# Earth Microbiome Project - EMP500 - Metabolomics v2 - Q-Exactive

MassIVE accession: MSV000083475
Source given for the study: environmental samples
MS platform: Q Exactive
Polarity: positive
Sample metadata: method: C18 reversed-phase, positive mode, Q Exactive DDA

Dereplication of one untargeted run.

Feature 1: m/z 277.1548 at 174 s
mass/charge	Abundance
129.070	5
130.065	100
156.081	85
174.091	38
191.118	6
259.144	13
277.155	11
Tentative composition C15H21N2O3+. Class: Indoles and derivatives.
Peak assignments: 129.070 C10H9+; 130.065 C9H8N+; 156.081 C11H10N+; 174.091 C11H12NO+; 191.118 C11H15N2O+ (loss of C4H6O2); 259.144 C15H19N2O2+ (loss of H2O); 277.155 C15H21N2O3+ precursor

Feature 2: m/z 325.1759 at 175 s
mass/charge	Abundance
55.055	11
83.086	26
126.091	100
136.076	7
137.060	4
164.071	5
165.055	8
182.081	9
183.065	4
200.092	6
Tentative composition C16H25N2O5+.
Peak assignments: 55.055 C4H7+; 83.086 C6H11+; 126.091 C7H12NO+; 136.076 C8H10NO+; 137.060 C8H9O2+; 164.071 C9H10NO2+; 165.055 C9H9O3+; 182.081 C9H12NO3+; 183.065 C9H11O4+; 200.092 C9H14NO4+

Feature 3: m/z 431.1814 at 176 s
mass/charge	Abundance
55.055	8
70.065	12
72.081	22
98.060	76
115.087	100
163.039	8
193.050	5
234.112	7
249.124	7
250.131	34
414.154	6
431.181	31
Tentative composition C22H27N2O7+.
Peak assignments: 55.055 C4H7+; 70.065 C4H8N+; 72.081 C4H10N+; 98.060 C5H8NO+; 115.087 C5H11N2O+; 163.039 C9H7O3+; 193.050 C10H9O4+; 234.112 C13H16NO3+; 249.124 C13H17N2O3+; 250.131 C13H18N2O3+•; 414.154 C22H24NO7+ (loss of NH3); 431.181 C22H27N2O7+ precursor

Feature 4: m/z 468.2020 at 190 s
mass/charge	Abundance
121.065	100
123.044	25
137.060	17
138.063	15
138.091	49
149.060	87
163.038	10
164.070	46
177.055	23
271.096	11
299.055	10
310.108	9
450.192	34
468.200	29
Tentative composition C26H30NO7+.
Peak assignments: 121.065 C8H9O+; 123.044 C7H7O2+; 137.060 C8H9O2+; 138.091 C8H12NO+; 149.060 C9H9O2+; 163.038 C9H7O3+; 164.070 C9H10NO2+; 177.055 C10H9O3+; 271.096 C16H15O4+; 299.055 C16H11O6+; 310.108 C18H16NO4+; 450.192 C26H28NO6+ (loss of H2O); 468.200 C26H30NO7+ precursor

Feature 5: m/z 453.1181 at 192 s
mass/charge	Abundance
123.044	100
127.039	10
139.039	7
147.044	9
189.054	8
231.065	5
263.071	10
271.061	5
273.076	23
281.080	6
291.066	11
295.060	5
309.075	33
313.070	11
C24H21O9+; most likely C24H20O9 as [M+H]+. No structure assigned. Class: Flavonoids.
Peak assignments: 123.044 C7H7O2+; 127.039 C6H7O3+; 139.039 C7H7O3+; 147.044 C9H7O2+; 189.054 C11H9O3+; 231.065 C13H11O4+; 273.076 C15H13O5+; 281.080 C17H13O4+; 291.066 C18H11O4+; 295.060 C17H11O5+; 309.075 C18H13O5+; 313.070 C17H13O6+

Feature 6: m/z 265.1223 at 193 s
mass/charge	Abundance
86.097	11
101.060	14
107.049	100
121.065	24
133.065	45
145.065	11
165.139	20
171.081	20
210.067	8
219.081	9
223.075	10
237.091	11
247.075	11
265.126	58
Unknown.

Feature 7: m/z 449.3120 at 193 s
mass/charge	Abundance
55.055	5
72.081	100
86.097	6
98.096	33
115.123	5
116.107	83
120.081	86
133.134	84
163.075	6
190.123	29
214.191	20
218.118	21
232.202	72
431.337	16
C24H41N4O4+; most likely C24H40N4O4 as [M+H]+. No structure assigned.
Peak assignments: 55.055 C4H7+; 72.081 C4H10N+; 86.097 C5H12N+; 98.096 C6H12N+; 115.123 C6H15N2+; 116.107 C6H14NO+; 120.081 C8H10N+; 133.134 C6H17N2O+; 163.075 C10H11O2+; 190.123 C12H16NO+; 214.191 C11H24N3O+; 218.118 C13H16NO2+; 232.202 C11H26N3O2+
Ranked candidates for C24H40N4O4 [M+H]+: CCCC(=O)NC(Cc1ccccc1)C(=O)NC(C(=O)NC(CO)CCCCN)C(C)C (in silico) (14%); not listed (86%)

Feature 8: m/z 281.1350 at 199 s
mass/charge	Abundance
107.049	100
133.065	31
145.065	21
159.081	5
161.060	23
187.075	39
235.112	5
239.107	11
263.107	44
No confident match or formula.
